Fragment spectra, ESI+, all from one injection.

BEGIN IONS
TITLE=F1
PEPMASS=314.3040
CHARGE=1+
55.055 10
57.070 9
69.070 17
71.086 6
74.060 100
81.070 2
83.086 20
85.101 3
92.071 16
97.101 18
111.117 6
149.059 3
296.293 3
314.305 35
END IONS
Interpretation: Ion formula C19H40NO2+; adduct and structure open. Confidence 0.93. RT = 437 s

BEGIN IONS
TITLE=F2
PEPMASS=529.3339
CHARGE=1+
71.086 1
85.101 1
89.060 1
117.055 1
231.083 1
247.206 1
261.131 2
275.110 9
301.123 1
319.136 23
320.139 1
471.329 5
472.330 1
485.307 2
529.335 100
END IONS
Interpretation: Ion C26H50NaO9+, likely [M+Na]+ of C26H50O9; structure open. Confidence 0.97. RT = 438 s.
Ranked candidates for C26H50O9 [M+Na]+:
CCCCCCCCCCCCCC(=O)OCCOCCOCCOCCOCCOCC(=O)O (in silico), p=0.22
other, p=0.78

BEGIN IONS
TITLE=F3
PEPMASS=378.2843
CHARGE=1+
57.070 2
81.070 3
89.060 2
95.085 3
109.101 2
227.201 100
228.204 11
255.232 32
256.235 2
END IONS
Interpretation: Ion C19H40NO6+, likely [M+NH4]+ of C19H36O6; structure open. Confidence 0.93. RT = 439 s.
Ranked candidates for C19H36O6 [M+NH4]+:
3-[2-(2-dodecanoyloxyethoxy)ethoxy]propanoic acid, CCCCCCCCCCCC(=O)OCCOCCOCCC(=O)O, p=0.33
2-[2-(2-methoxy-2-oxoethoxy)ethoxy]ethyl dodecanoate, CCCCCCCCCCCC(=O)OCCOCCOCC(=O)OC, p=0.13
other, p=0.54

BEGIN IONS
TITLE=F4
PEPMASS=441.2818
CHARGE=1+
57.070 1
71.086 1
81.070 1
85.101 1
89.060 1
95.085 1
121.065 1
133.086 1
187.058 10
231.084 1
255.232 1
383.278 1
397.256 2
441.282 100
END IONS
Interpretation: Ion C22H42NaO7+, likely [M+Na]+ of C22H42O7; structure open. Confidence 0.94. RT = 439 s

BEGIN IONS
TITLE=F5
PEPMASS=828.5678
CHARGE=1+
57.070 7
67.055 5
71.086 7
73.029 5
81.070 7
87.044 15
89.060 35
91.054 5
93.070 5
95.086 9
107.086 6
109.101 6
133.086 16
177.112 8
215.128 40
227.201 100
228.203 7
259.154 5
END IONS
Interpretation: Ion C41H82NO15+, likely [M+NH4]+ of C41H78O15; structure open. Confidence 0.92. RT = 440 s.
Ranked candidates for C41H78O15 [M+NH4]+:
CCCCCCCCCCCC(=O)OCCOCCOCCOCCOCCOCCOCCOCCOCCOCCOC(=O)CCCCCCCC(=O)O (in silico), p=0.15
other, p=0.85

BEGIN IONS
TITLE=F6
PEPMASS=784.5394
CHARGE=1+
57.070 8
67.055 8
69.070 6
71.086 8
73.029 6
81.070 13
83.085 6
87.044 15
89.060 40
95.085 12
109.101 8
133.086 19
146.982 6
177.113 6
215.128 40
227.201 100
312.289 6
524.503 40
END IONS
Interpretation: Ion formula C39H78NO14+; adduct and structure open. Confidence 0.94. RT = 442 s

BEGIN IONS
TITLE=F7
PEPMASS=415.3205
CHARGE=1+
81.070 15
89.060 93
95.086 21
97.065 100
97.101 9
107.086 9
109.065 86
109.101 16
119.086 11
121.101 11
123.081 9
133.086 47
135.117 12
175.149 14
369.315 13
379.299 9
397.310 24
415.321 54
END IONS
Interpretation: Ion C27H43O3+, likely [M+H]+ of C27H42O3; structure open. Likely class: Steroids and steroid derivatives. Confidence 0.97. RT = 449 s.
Ranked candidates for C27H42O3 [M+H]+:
Delta4-dafachronate, CC(CCCC(C)C1CCC2C3CCC4=CC(=O)CCC4(C)C3CCC12C)C(=O)O, p=0.26
other, p=0.74

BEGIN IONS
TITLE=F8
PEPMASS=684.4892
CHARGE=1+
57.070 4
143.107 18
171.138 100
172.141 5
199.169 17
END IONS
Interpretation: Ion C34H70NO12+, likely [M+NH4]+ of C34H66O12; structure open. Likely class: Fatty Acyls. Confidence 0.99. RT = 450 s.
Ranked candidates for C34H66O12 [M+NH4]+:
CCCCCCCC(=O)OCCOCCOCCOCCOCCOCCOCCOCCOCCOC(=O)CCCCCCC, p=0.43
CCCCCCCCCC(=O)OCCOCCOCCOCCOCCOCCOCCOCCOCCOC(=O)CCCCC, p=0.36
CCCCCCCC(=O)OCCOCCOCCOCCOCCOCCOCCOCCOCCOC(=O)C(CC)CCCC, p=0.03
other, p=0.18

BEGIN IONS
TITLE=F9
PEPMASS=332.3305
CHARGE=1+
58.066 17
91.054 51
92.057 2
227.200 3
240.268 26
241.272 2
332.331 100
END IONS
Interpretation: Ion formula C23H42N+; adduct and structure open. Likely class: Benzene and substituted derivatives. Confidence 1.00. RT = 453 s

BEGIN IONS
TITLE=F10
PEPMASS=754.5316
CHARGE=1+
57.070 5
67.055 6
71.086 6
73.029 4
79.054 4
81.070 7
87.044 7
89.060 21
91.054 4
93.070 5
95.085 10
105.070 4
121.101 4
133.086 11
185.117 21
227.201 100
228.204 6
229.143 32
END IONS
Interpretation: Ion C38H76NO13+, likely [M+NH4]+ of C38H72O13; structure open. Confidence 0.93. RT = 453 s.
Ranked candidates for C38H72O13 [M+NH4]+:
CCCCCCCCCCCC(=O)OCCOCCOCCOCCOCCOCCOCCOCCOC(=O)CCCCCCCCC(=O)O (in silico), p=0.18
other, p=0.82

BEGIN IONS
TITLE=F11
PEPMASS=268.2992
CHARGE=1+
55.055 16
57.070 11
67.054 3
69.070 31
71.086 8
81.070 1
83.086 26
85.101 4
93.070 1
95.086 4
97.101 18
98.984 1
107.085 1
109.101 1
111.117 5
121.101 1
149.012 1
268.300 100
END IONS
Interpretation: Ion formula C18H38N+; adduct and structure open. Likely class: Harmala alkaloids. Confidence 1.00. RT = 454 s

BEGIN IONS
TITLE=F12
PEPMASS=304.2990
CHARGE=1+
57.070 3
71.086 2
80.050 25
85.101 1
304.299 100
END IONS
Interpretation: [M]+ of C21H38N: Cetylpyridinium, CCCCCCCCCCCCCCCC[n+]1ccccc1, or an isomer much like it. Likely class: Pyridines and derivatives. Confidence 0.98. RT = 458 s.
Ranked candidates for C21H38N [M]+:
Cetylpyridinium, CCCCCCCCCCCCCCCC[n+]1ccccc1, p=0.98
other, p=0.02

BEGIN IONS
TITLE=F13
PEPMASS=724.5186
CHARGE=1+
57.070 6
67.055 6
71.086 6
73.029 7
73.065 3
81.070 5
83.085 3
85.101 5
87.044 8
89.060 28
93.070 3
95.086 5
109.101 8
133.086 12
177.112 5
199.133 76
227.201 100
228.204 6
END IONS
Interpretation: Ion C37H74NO12+, likely [M+NH4]+ of C37H70O12; structure open. Confidence 0.97. RT = 471 s

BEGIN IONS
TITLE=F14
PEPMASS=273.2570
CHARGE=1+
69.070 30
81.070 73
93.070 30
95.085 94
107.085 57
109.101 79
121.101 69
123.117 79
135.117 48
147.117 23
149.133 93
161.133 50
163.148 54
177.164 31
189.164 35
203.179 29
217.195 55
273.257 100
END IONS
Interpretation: Ion formula C20H33+; adduct and structure open. Confidence 1.00. RT = 473 s

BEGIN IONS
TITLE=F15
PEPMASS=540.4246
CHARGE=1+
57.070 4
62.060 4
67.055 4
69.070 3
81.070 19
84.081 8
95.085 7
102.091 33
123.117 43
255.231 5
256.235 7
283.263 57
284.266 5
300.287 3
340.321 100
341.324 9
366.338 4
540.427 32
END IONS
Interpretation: Ion C31H58NO6+, likely [M+H]+ of C31H57NO6; structure open. Likely class: Fatty Acyls. Confidence 0.95. RT = 474 s.
Ranked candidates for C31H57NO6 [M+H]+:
CCCCCCCCCCCCCCCC(=O)OCCN1C(C)(C)CC(OC(=O)CCC(=O)O)CC1(C)C (in silico), p=0.23
other, p=0.77

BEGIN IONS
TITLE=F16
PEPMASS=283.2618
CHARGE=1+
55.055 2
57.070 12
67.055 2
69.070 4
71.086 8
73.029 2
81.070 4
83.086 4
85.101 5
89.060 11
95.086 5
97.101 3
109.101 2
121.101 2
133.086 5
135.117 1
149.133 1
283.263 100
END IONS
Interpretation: Ion formula C18H35O2+; adduct and structure open. Possibly formed in the source. Confidence 1.00. RT = 476 s

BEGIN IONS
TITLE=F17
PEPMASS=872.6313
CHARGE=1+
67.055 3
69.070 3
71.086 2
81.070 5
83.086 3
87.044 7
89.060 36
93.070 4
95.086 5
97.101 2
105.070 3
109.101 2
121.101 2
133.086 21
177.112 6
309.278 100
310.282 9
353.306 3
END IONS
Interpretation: Ion C44H90NO15+, likely [M+NH4]+ of C44H86O15; structure open. Confidence 0.91. RT = 478 s.
Ranked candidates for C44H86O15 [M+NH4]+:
CCCCCCCCC=CCCCCCCCC(=O)OCCOCCOCCOCCOCCOCCOCCOCCOCCOCCOCCOCCOCCO (in silico), p=0.20
other, p=0.80

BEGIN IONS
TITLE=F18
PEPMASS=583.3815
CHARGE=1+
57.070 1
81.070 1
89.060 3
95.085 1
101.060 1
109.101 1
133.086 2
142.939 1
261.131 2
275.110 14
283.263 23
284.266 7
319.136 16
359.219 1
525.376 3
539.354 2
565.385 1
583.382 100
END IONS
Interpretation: Ion C30H56NaO9+, likely [M+Na]+ of C30H56O9; structure open. Confidence 0.95. RT = 483 s.
Ranked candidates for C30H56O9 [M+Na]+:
CCCCCCCCC=CCCCCCCCC(=O)OCCOCCOCCOCCOCCOCC(=O)O (in silico), p=0.21
other, p=0.79

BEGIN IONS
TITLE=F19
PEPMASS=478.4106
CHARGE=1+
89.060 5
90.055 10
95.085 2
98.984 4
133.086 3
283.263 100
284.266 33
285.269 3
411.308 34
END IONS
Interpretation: Not annotated. RT = 483 s

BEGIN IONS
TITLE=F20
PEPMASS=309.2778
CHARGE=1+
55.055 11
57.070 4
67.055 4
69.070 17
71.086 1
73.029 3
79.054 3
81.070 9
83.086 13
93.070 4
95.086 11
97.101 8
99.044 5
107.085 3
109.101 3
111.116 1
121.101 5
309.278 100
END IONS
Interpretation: Ion formula C20H37O2+; adduct and structure open. Confidence 1.00. RT = 491 s

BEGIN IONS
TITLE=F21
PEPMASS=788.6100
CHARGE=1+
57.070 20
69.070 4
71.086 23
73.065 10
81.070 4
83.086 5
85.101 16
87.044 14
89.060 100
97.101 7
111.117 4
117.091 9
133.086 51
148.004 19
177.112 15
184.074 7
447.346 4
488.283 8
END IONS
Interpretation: Ion C40H86NO13+, likely [M+NH4]+ of C40H82O13; structure open. Likely class: Organooxygen compounds. Confidence 0.98. RT = 493 s.
Ranked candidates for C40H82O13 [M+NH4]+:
CCCCCCCCCCCCCCCCOCCOCCOCCOCCOCCOCCOCCOCCOCCOCCOCCOCCO, p=0.30
other, p=0.70

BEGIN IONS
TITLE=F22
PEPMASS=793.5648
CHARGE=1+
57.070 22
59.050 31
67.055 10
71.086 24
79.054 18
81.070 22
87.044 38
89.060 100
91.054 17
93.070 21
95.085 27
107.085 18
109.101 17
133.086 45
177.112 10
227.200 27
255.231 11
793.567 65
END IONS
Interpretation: Ion C40H82NaO13+, likely [M+Na]+ of C40H82O13; structure open. Likely class: Organooxygen compounds. Another ion of the same compound would help confirm this. Confidence 0.92. RT = 493 s

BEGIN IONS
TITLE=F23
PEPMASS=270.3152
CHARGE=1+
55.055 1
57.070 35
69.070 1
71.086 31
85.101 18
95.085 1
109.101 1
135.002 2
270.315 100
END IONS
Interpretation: Ion formula C18H40N+; adduct and structure open. Likely class: Organonitrogen compounds. Confidence 1.00. RT = 493 s

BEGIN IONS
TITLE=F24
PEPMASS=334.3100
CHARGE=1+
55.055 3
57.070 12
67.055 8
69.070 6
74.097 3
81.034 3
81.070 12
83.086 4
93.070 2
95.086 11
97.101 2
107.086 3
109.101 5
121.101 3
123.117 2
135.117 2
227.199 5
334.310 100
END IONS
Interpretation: Ion formula C22H40NO+; adduct and structure open. Likely class: Fatty Acyls. Confidence 1.00. RT = 495 s

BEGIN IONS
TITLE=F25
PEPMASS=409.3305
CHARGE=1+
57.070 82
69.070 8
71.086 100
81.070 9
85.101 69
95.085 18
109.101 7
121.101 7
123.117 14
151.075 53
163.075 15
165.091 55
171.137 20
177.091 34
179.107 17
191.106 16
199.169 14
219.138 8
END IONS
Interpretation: Formula only (level 4): ion C25H45O4+; adduct uncertain. RT = 499 s

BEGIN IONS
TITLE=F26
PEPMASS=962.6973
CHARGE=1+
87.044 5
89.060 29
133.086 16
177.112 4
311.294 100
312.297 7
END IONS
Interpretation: Ion C48H100NO17+, likely [M+NH4]+ of C48H96O17; structure open. Confidence 0.93. RT = 504 s.
Ranked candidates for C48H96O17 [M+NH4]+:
CCCCCCCCCCCCCCCCCC(=O)OCCOCCOCCOCCOCCOCCOCCOCCOCCOCCOCCOCCOCCOCCOCCO (in silico), p=0.20
other, p=0.80

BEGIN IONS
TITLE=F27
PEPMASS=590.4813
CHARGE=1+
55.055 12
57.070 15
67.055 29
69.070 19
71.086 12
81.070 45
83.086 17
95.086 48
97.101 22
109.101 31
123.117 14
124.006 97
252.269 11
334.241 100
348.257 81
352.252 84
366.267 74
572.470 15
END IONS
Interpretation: [M+H]+ of C33H67NO5S; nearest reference CCCCCCCCCCCCCCCC(O)C(CS(=O)(=O)O)NC(=O)CCCCCCCCCCCCCC, or a close isomer. Chain isomers are possible. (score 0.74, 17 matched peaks). RT = 509 s

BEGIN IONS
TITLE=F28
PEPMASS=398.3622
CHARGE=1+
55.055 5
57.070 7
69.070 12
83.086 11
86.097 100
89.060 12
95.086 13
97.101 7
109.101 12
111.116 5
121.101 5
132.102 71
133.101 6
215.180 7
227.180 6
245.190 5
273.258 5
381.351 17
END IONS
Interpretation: [M+H]+ of C24H47NO3; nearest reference CCCCCCCCCCCCCCCCCC(=O)NC(CC(C)C)C(=O)O, or a close isomer. Branching and double-bond position are not determined by this spectrum. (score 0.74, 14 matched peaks). RT = 513 s

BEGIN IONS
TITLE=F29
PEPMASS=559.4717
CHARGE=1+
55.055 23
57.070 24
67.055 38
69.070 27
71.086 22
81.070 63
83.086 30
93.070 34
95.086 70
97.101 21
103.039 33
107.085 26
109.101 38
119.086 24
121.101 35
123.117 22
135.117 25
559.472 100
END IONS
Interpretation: Ion formula probably C36H63O4+. Confidence 0.82. RT = 516 s

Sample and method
Species: Homo sapiens
Acquired on: Q Exactive
Study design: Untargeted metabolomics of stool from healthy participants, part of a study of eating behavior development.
Material: stool
Method: C18 RP-UHPLC, Q Exactive, positive mode
Clinical group: healthy
Extract: ethanol-water (9:1)
Study: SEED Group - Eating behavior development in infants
